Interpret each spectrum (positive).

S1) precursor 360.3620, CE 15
91.0532; I=16 <C7H7+>
92.0557; I=1
268.2983; I=31 <C18H38N+ loss of C7H8>
269.3019; I=5
360.3618; I=100 <precursor>
Annotation: Cetalkonium, CCCCCCCCCCCCCCCC[N+](C)(C)Cc1ccccc1 or a close isomer (C25H46N, [M]+). Class: Benzene and substituted derivatives. Elutes at 257 s.
Candidates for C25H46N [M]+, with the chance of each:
  Cetalkonium, CCCCCCCCCCCCCCCC[N+](C)(C)Cc1ccccc1 (48%)
  not listed (52%)

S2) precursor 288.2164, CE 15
84.0806; I=11 <C5H10N+>
85.0282; I=100 <C4H5O2+>
144.1039; I=33
201.9551; I=13
218.0555; I=16
222.9360; I=10
229.1427; I=27 <C12H21O4+ loss of C3H9N>
249.2167; I=18
250.9679; I=27
288.2137; I=64 <precursor>
Annotation: The ion is C15H30NO4+. Class: Fatty Acyls. Elutes at 257 s.

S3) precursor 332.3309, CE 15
91.0534; I=20 <C7H7+>
240.2682; I=48 <C16H34N+ loss of C7H8>
241.2710; I=8
332.3309; I=100 <precursor>
Annotation: Benzyl-dimethyl-tetradecylammonium, CCCCCCCCCCCCCC[N+](C)(C)Cc1ccccc1 or a close isomer (C23H42N, [M]+). Class: Benzene and substituted derivatives. Elutes at 258 s.
Candidates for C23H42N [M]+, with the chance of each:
  Benzyl-dimethyl-tetradecylammonium, CCCCCCCCCCCCCC[N+](C)(C)Cc1ccccc1 (48%)
  not listed (52%)

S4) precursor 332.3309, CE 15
91.0535; I=15 <C7H7+>
92.0568; I=1
240.2675; I=40 <C16H34N+ loss of C7H8>
241.2710; I=8
332.3300; I=100 <precursor>
Annotation: Benzyl-dimethyl-tetradecylammonium, CCCCCCCCCCCCCC[N+](C)(C)Cc1ccccc1 or a close isomer (C23H42N, [M]+). Class: Benzene and substituted derivatives. Elutes at 261 s.
Candidates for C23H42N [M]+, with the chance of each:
  Benzyl-dimethyl-tetradecylammonium, CCCCCCCCCCCCCC[N+](C)(C)Cc1ccccc1 (48%)
  not listed (52%)

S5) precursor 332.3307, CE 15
91.0535; I=15 <C7H7+>
240.2681; I=41 <C16H34N+ loss of C7H8>
241.2705; I=8
332.3307; I=100 <precursor>
Annotation: Benzyl-dimethyl-tetradecylammonium, CCCCCCCCCCCCCC[N+](C)(C)Cc1ccccc1 or a close isomer (C23H42N, [M]+). Class: Benzene and substituted derivatives. Elutes at 262 s.
Candidates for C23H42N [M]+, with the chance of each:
  Benzyl-dimethyl-tetradecylammonium, CCCCCCCCCCCCCC[N+](C)(C)Cc1ccccc1 (48%)
  not listed (52%)

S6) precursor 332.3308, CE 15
91.0532; I=15 <C7H7+>
240.2681; I=42 <C16H34N+ loss of C7H8>
241.2710; I=8
332.3310; I=100 <precursor>
Annotation: Benzyl-dimethyl-tetradecylammonium, CCCCCCCCCCCCCC[N+](C)(C)Cc1ccccc1 or a close isomer (C23H42N, [M]+). Class: Benzene and substituted derivatives. Elutes at 257 s.
Candidates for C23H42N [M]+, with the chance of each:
  Benzyl-dimethyl-tetradecylammonium, CCCCCCCCCCCCCC[N+](C)(C)Cc1ccccc1 (48%)
  not listed (52%)

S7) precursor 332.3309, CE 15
91.0532; I=18 <C7H7+>
92.0569; I=2
240.2685; I=49 <C16H34N+ loss of C7H8>
241.2715; I=8
332.3307; I=100 <precursor>
Annotation: Benzyl-dimethyl-tetradecylammonium, CCCCCCCCCCCCCC[N+](C)(C)Cc1ccccc1 or a close isomer (C23H42N, [M]+). Class: Benzene and substituted derivatives. Elutes at 259 s.
Candidates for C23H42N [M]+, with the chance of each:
  Benzyl-dimethyl-tetradecylammonium, CCCCCCCCCCCCCC[N+](C)(C)Cc1ccccc1 (48%)
  not listed (52%)

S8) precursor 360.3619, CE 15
91.0532; I=10 <C7H7+>
268.2992; I=45 <C18H38N+ loss of C7H8>
269.3041; I=7
360.3612; I=100 <precursor>
Annotation: The ion is C25H46N+. Class: Benzene and substituted derivatives. Elutes at 259 s.

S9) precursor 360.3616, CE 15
91.0530; I=12 <C7H7+>
268.2988; I=53 <C18H38N+ loss of C7H8>
269.3023; I=9
360.3612; I=100 <precursor>
Annotation: Cetalkonium, CCCCCCCCCCCCCCCC[N+](C)(C)Cc1ccccc1 or a close isomer (C25H46N, [M]+). Class: Benzene and substituted derivatives. Elutes at 260 s.
Candidates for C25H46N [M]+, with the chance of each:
  Cetalkonium, CCCCCCCCCCCCCCCC[N+](C)(C)Cc1ccccc1 (48%)
  not listed (52%)

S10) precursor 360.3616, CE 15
91.0533; I=12 <C7H7+>
92.0591; I=2
268.2976; I=37 <C18H38N+ loss of C7H8>
269.3008; I=6
269.3069; I=5
360.3618; I=100 <precursor>
Annotation: Cetalkonium, CCCCCCCCCCCCCCCC[N+](C)(C)Cc1ccccc1 or a close isomer (C25H46N, [M]+). Elutes at 261 s.
Candidates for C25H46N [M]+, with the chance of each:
  Cetalkonium, CCCCCCCCCCCCCCCC[N+](C)(C)Cc1ccccc1 (48%)
  not listed (52%)

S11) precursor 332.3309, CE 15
91.0535; I=16 <C7H7+>
240.2679; I=44 <C16H34N+ loss of C7H8>
241.2724; I=7
332.3307; I=100 <precursor>
Annotation: Benzyl-dimethyl-tetradecylammonium, CCCCCCCCCCCCCC[N+](C)(C)Cc1ccccc1 or a close isomer (C23H42N, [M]+). Elutes at 260 s.
Candidates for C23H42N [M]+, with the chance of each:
  Benzyl-dimethyl-tetradecylammonium, CCCCCCCCCCCCCC[N+](C)(C)Cc1ccccc1 (48%)
  not listed (52%)

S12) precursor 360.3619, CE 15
91.0536; I=11 <C7H7+>
268.2992; I=39 <C18H38N+ loss of C7H8>
269.2999; I=4
360.3615; I=100 <precursor>
Annotation: Cetalkonium, CCCCCCCCCCCCCCCC[N+](C)(C)Cc1ccccc1 or a close isomer (C25H46N, [M]+). Class: Benzene and substituted derivatives. Elutes at 258 s.
Candidates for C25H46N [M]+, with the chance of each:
  Cetalkonium, CCCCCCCCCCCCCCCC[N+](C)(C)Cc1ccccc1 (48%)
  not listed (52%)

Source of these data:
Instrument: Waters SYNAPT G2-S
